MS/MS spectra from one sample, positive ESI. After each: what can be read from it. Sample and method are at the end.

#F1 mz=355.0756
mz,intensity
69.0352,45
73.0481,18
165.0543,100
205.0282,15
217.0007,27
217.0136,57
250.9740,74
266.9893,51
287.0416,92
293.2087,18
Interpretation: Unassigned. It comes off at 4.5 min.

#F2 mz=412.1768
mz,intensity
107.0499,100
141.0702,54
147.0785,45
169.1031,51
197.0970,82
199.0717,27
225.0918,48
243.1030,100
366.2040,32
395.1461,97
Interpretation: Likely formula C23H22O6 ([M+NH4]+, ion C23H26NO6+). Confidence 0.93. It comes off at 4.2 min.
Assigned peaks: 395.1461 = C23H23O6+ (loss of NH3) | 243.1030 = C15H15O3+ | 225.0918 = C15H13O2+ | 197.0970 = C14H13O+ | 169.1031 = C13H13+ | 141.0702 = C11H9+ | 107.0499 = C7H7O+
Possible structures for C23H22O6 [M+NH4]+ (probability): C=C1C(=O)OC2C3C(C)=CC(=O)C3=C(C)CC(OC(=O)Cc3ccc(O)cc3)C12 0.11 | C=C1C(=O)OC2C1CCC(C)=C1C(=O)C=C(COC(=O)Cc3ccc(O)cc3)C12 (in silico) 0.03 | C=C1CC(OC(=O)Cc2ccc(O)cc2)C2C(=C)C(=O)OC2C2C(=C)C(=O)CC12 (in silico) 0.03 | other 0.83

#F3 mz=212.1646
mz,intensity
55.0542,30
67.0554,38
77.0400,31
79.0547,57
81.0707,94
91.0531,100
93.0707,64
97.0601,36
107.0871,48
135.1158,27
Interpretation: The ion is C12H22NO2+. Confidence 0.99. It comes off at 4.2 min.
Assigned peaks: 135.1158 = C10H15+ (loss of C2H7NO2) | 107.0871 = C8H11+ | 93.0707 = C7H9+ | 91.0531 = C7H7+ | 81.0707 = C6H9+ | 79.0547 = C6H7+ | 77.0400 = C6H5+ | 67.0554 = C5H7+ | 55.0542 = C4H7+

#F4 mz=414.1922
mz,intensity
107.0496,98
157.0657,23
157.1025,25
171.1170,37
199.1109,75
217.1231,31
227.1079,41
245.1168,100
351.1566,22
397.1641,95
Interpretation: Likely formula C23H24O6 ([M+NH4]+, ion C23H28NO6+). Class: Prenol lipids. Confidence 0.97. It comes off at 4.3 min.
Assigned peaks: 397.1641 = C23H25O6+ (loss of NH3) | 351.1566 = C22H23O4+ (loss of CH5NO2) | 245.1168 = C15H17O3+ | 227.1079 = C15H15O2+ | 217.1231 = C14H17O2+ | 199.1109 = C14H15O+ | 171.1170 = C13H15+ | 157.1025 = C12H13+ | 157.0657 = C11H9O+ | 107.0496 = C7H7O+

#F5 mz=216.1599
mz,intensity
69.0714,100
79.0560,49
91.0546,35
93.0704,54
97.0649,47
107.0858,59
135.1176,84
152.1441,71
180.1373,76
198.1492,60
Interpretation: Likely formula C11H21NO3 ([M+H]+, ion C11H22NO3+). Confidence 1.00. It comes off at 3.9 min.
Assigned peaks: 198.1492 = C11H20NO2+ (loss of H2O) | 180.1373 = C11H18NO+ (loss of 2 H2O) | 152.1441 = C10H18N+ (loss of CH2O2 + H2O) | 135.1176 = C10H15+ (loss of CH7NO3) | 107.0858 = C8H11+ | 97.0649 = C6H9O+ | 93.0704 = C7H9+ | 91.0546 = C7H7+ | 69.0714 = C5H9+
Possible structures for C11H21NO3 [M+H]+ (probability): 11-amino-11-oxoundecanoic acid, NC(=O)CCCCCCCCCC(=O)O (in silico) 0.18 | other 0.82

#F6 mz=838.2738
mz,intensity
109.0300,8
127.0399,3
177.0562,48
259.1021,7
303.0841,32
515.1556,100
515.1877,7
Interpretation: Unassigned. It comes off at 3.9 min.

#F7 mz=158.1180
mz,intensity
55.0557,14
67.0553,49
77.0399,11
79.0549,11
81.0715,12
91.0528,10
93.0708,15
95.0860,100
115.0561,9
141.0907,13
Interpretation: The ion is C8H16NO2+. Class: Oxanes. Confidence 1.00. It comes off at 2.3 min.
Assigned peaks: 141.0907 = C8H13O2+ (loss of NH3) | 95.0860 = C7H11+ (loss of CH5NO2) | 93.0708 = C7H9+ (loss of CH7NO2) | 81.0715 = C6H9+ (loss of C2H7NO2) | 79.0549 = C6H7+ (loss of C2H9NO2) | 77.0399 = C6H5+ (loss of C2H11NO2) | 67.0553 = C5H7+ (loss of C3H9NO2) | 55.0557 = C4H7+

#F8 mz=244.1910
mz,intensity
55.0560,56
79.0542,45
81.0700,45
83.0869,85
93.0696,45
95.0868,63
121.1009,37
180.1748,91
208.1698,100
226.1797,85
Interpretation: Level 3: related to the [M+H]+ ion of Brassylic acid, O=C(O)CCCCCCCCCCCC(=O)O, with +HN -O (-0.9840 Da). Likely C13H25NO3, observed as [M+H]+. Treat the relationship as a lead only. It comes off at 4.9 min.
Assigned peaks: 226.1797 = C13H24NO2+ (loss of H2O) | 208.1698 = C13H22NO+ (loss of 2 H2O) | 180.1748 = C12H22N+ (loss of CH2O2 + H2O) | 121.1009 = C9H13+ | 95.0868 = C7H11+ | 93.0696 = C7H9+ | 83.0869 = C6H11+ | 81.0700 = C6H9+ | 79.0542 = C6H7+

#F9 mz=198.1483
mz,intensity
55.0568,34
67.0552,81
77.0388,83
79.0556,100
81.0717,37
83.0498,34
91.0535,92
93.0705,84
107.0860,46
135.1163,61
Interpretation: The ion is C11H20NO2+. Confidence 1.00. It comes off at 3.6 min.
Assigned peaks: 135.1163 = C10H15+ (loss of CH5NO2) | 107.0860 = C8H11+ (loss of C3H9NO2) | 93.0705 = C7H9+ | 91.0535 = C7H7+ | 83.0498 = C5H7O+ | 79.0556 = C6H7+ | 77.0388 = C6H5+ | 67.0552 = C5H7+

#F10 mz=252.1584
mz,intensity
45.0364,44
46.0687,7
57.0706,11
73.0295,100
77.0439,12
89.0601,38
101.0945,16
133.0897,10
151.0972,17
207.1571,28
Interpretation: Likely formula C12H23NO3 ([M+Na]+, ion C12H23NNaO3+). Another ion of the same compound would help confirm this. Confidence 0.92. It comes off at 4.4 min.
Assigned peaks: 73.0295 = C3H5O2+ | 57.0706 = C4H9+

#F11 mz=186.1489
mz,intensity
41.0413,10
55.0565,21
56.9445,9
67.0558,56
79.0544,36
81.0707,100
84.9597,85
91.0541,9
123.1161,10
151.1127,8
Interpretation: The ion is C10H20NO2+. Confidence 1.00. It comes off at 3.4 min.
Assigned peaks: 151.1127 = C10H15O+ (loss of H2O + NH3) | 123.1161 = C9H15+ (loss of CH5NO2) | 91.0541 = C7H7+ (loss of C3H13NO2) | 81.0707 = C6H9+ | 79.0544 = C6H7+ | 67.0558 = C5H7+

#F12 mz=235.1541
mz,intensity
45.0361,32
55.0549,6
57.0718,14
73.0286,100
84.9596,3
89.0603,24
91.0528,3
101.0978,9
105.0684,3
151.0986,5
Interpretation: Likely formula C11H22O5 ([M+H]+, ion C11H23O5+). Class: Carboxylic acids and derivatives. Confidence 0.99. It comes off at 4.2 min.
Assigned peaks: 101.0978 = C6H13O+ | 89.0603 = C4H9O2+ | 73.0286 = C3H5O2+ | 55.0549 = C4H7+
Possible structures for C11H22O5 [M+H]+ (probability): 2-[2-(2-butoxyethoxy)ethoxy]ethyl formate, CCCCOCCOCCOCCOC=O 0.20 | other 0.80

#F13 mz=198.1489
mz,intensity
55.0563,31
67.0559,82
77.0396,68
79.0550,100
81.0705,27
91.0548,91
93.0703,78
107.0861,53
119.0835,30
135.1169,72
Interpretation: The ion is C11H20NO2+. Confidence 1.00. It comes off at 3.7 min.
Assigned peaks: 135.1169 = C10H15+ (loss of CH5NO2) | 107.0861 = C8H11+ (loss of C3H9NO2) | 93.0703 = C7H9+ | 91.0548 = C7H7+ | 81.0705 = C6H9+ | 79.0550 = C6H7+ | 77.0396 = C6H5+ | 67.0559 = C5H7+

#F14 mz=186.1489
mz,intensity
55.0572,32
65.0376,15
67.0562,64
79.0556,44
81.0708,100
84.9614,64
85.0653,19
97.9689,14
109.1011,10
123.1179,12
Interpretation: The ion is C10H20NO2+. Confidence 1.00. It comes off at 3.5 min.
Assigned peaks: 123.1179 = C9H15+ (loss of CH5NO2) | 109.1011 = C8H13+ (loss of C2H7NO2) | 85.0653 = C5H9O+ | 81.0708 = C6H9+ | 79.0556 = C6H7+ | 65.0376 = C5H5+

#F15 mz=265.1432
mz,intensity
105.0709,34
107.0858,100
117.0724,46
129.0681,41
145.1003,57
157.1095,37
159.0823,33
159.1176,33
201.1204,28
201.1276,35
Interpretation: The ion is C15H21O4+. Confidence 1.00. It comes off at 3.0 min.
Assigned peaks: 201.1276 = C14H17O+ (loss of CH2O2 + H2O) | 159.1176 = C12H15+ | 159.0823 = C11H11O+ | 145.1003 = C11H13+ | 107.0858 = C8H11+ | 105.0709 = C8H9+

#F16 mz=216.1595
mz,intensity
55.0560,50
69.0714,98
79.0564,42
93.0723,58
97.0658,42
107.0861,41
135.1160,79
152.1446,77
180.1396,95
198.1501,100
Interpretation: Likely formula C11H21NO3 ([M+H]+, ion C11H22NO3+). Confidence 1.00. It comes off at 3.9 min.
Assigned peaks: 198.1501 = C11H20NO2+ (loss of H2O) | 180.1396 = C11H18NO+ (loss of 2 H2O) | 152.1446 = C10H18N+ (loss of CH2O2 + H2O) | 135.1160 = C10H15+ (loss of CH7NO3) | 107.0861 = C8H11+ | 97.0658 = C6H9O+ | 69.0714 = C5H9+
Possible structures for C11H21NO3 [M+H]+ (probability): 11-amino-11-oxoundecanoic acid, NC(=O)CCCCCCCCCC(=O)O (in silico) 0.18 | other 0.82

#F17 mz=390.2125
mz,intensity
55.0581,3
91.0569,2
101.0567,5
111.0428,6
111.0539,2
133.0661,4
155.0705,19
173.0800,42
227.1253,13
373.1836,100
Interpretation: Likely formula C18H28O8 ([M+NH4]+, ion C18H32NO8+). Class: Carboxylic acids and derivatives. Confidence 0.98. It comes off at 4.7 min.
Assigned peaks: 373.1836 = C18H29O8+ (loss of NH3) | 173.0800 = C8H13O4+ | 155.0705 = C8H11O3+
Possible structures for C18H28O8 [M+NH4]+ (probability): O=C1CCCCC(=O)OCCOC(=O)CCCCC(=O)OCCCCO1 (in silico) 0.11 | other 0.89

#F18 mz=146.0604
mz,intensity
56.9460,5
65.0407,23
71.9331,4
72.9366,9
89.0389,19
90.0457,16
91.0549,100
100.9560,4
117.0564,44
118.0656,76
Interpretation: The ion is C9H8NO+. Class: Indoles and derivatives. Confidence 1.00. It comes off at 3.3 min.
Assigned peaks: 118.0656 = C8H8N+ (loss of CO) | 91.0549 = C7H7+ (loss of C2HNO) | 89.0389 = C7H5+ (loss of C2H3NO)

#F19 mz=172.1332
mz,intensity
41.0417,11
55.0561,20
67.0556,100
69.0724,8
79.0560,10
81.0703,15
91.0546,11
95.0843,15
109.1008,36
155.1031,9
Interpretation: The ion is C9H18NO2+. Confidence 1.00. It comes off at 2.8 min.
Assigned peaks: 109.1008 = C8H13+ (loss of CH5NO2) | 95.0843 = C7H11+ (loss of C2H7NO2) | 91.0546 = C7H7+ (loss of C2H11NO2) | 81.0703 = C6H9+ (loss of C3H9NO2) | 79.0560 = C6H7+ (loss of C3H11NO2) | 67.0556 = C5H7+

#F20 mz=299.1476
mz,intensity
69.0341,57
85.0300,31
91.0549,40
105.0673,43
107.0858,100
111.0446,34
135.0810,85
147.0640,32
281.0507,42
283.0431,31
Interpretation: Likely formula C15H22O6 ([M+H]+, ion C15H23O6+). Confidence 0.92. It comes off at 3.5 min.
Assigned peaks: 147.0640 = C6H11O4+ | 135.0810 = C9H11O+ | 111.0446 = C6H7O2+ | 107.0858 = C8H11+ | 91.0549 = C7H7+ | 85.0300 = C4H5O2+ | 69.0341 = C4H5O+
Possible structures for C15H22O6 [M+H]+ (probability): Cc1ccc(C2OC(CO)C(O)C(C(O)CO)O2)cc1C 0.18 | Cc1ccc(C2OCC(O)C(C(O)C(O)CO)O2)cc1C 0.04 | other 0.78

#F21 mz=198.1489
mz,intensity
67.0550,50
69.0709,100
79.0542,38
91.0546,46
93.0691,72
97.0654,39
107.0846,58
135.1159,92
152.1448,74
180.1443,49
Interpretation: The ion is C11H20NO2+. Confidence 0.96. It comes off at 3.9 min.
Assigned peaks: 152.1448 = C10H18N+ (loss of CH2O2) | 135.1159 = C10H15+ (loss of CH5NO2) | 107.0846 = C8H11+ (loss of C3H9NO2) | 97.0654 = C6H9O+ | 93.0691 = C7H9+ | 91.0546 = C7H7+ | 79.0542 = C6H7+ | 69.0709 = C5H9+ | 67.0550 = C5H7+

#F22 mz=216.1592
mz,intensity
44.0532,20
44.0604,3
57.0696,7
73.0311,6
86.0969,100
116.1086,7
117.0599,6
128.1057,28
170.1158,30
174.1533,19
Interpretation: Putatively Ethyl 3-(N-butylacetamido)propionate (C11H21NO3, [M+H]+): CCCCN(CCC(=O)OCC)C(C)=O. It comes off at 4.3 min.
Assigned peaks: 116.1086 = C6H14NO+ (*N(CCCC)C(C)=O) | 86.0969 = C5H12N+

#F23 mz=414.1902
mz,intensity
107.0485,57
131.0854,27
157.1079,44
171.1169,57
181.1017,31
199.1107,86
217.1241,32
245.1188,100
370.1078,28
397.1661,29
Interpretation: Likely formula C23H24O6 ([M+NH4]+, ion C23H28NO6+). Class: Prenol lipids. Confidence 0.96. It comes off at 4.2 min.
Assigned peaks: 397.1661 = C23H25O6+ (loss of NH3) | 245.1188 = C15H17O3+ | 217.1241 = C14H17O2+ | 199.1107 = C14H15O+ | 181.1017 = C14H13+ | 171.1169 = C13H15+ | 131.0854 = C10H11+ | 107.0485 = C7H7O+

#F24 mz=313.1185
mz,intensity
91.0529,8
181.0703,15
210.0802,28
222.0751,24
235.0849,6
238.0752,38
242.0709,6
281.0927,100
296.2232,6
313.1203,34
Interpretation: Likely formula C17H16N2O4 ([M+H]+, ion C17H17N2O4+). Confidence 0.93. It comes off at 4.1 min.
Assigned peaks: 313.1203 = C17H17N2O4+ precursor | 281.0927 = C16H13N2O3+ (loss of CH4O) | 222.0751 = C11H12NO4+ (loss of C6H5N) | 91.0529 = C7H7+

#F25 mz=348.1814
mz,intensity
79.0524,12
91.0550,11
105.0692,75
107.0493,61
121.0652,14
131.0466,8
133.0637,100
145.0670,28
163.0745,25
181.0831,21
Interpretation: Likely formula C19H22O5 ([M+NH4]+, ion C19H26NO5+). Confidence 0.75. It comes off at 4.8 min.
Assigned peaks: 163.0745 = C10H11O2+ | 133.0637 = C9H9O+ | 121.0652 = C8H9O+ | 107.0493 = C7H7O+ | 105.0692 = C8H9+ | 91.0550 = C7H7+
Possible structures for C19H22O5 [M+NH4]+ (probability): OCC(O)COc1ccc(Cc2ccc(OCC3CO3)cc2)cc1 0.18 | OCC(O)COc1ccccc1Cc1ccccc1OCC1CO1 0.06 | OCC(O)COc1ccccc1Cc1ccc(OCC2CO2)cc1 0.05 | other 0.71

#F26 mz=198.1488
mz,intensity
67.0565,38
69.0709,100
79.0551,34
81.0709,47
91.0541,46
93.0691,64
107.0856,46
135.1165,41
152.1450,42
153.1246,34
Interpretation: The ion is C11H20NO2+. Confidence 0.99. It comes off at 3.9 min.
Assigned peaks: 152.1450 = C10H18N+ (loss of CH2O2) | 135.1165 = C10H15+ (loss of CH5NO2) | 107.0856 = C8H11+ (loss of C3H9NO2) | 93.0691 = C7H9+ | 91.0541 = C7H7+ | 81.0709 = C6H9+ | 79.0551 = C6H7+ | 69.0709 = C5H9+

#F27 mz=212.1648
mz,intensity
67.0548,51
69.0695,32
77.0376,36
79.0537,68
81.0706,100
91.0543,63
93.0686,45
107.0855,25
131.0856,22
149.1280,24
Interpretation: The ion is C12H22NO2+. Confidence 1.00. It comes off at 4.3 min.
Assigned peaks: 131.0856 = C10H11+ (loss of C2H11NO2) | 107.0855 = C8H11+ | 93.0686 = C7H9+ | 91.0543 = C7H7+ | 81.0706 = C6H9+ | 79.0537 = C6H7+ | 77.0376 = C6H5+ | 69.0695 = C5H9+ | 67.0548 = C5H7+

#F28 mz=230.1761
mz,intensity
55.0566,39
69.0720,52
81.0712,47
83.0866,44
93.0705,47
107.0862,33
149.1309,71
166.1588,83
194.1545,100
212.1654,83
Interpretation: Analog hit: Dodecanedioic acid | O=C(O)CCCCCCCCCCC(=O)O | [M+H]+ | delta -0.9840 | +HN -O. Ion C12H24NO3+, neutral C12H23NO3. Reads as O replaced by NH (such as acid to amide). The formula is firmer than the structure. It comes off at 4.4 min.
Assigned peaks: 212.1654 = C12H22NO2+ (loss of H2O) | 194.1545 = C12H20NO+ (loss of 2 H2O) | 166.1588 = C11H20N+ (loss of CH2O2 + H2O) | 107.0862 = C8H11+ | 93.0705 = C7H9+ | 83.0866 = C6H11+ | 81.0712 = C6H9+

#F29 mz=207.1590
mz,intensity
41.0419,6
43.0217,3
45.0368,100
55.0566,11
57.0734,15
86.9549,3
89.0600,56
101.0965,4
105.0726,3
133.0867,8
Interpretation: [M+H]+, C10H22O4, CCCCOCCOCCOCCO, Triethylene glycol monobutyl ether [level 2] Regioisomers cannot be ruled out by MS2. Belongs to Organic oxygen compounds / Organooxygen compounds. It comes off at 3.6 min.
Assigned peaks: 133.0867 = C6H13O3+ (*CCOCCOCCO) | 101.0965 = C6H13O+ (*CCOCCCC) | 89.0600 = C4H9O2+ (*CCOCCO)

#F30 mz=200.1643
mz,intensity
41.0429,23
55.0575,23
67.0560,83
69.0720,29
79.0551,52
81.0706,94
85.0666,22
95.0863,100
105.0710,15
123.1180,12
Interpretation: The ion is C11H22NO2+. Confidence 0.98. It comes off at 4.0 min.
Assigned peaks: 123.1180 = C9H15+ (loss of C2H7NO2) | 105.0710 = C8H9+ (loss of C3H13NO2) | 95.0863 = C7H11+ | 81.0706 = C6H9+ | 79.0551 = C6H7+

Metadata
Source given for the study: unidentified soil organisms
Acquired on: TripleTOF 5600
Material: soil
Method: positive mode, TripleTOF 5600
Title: Nitrogen deposition soil samples
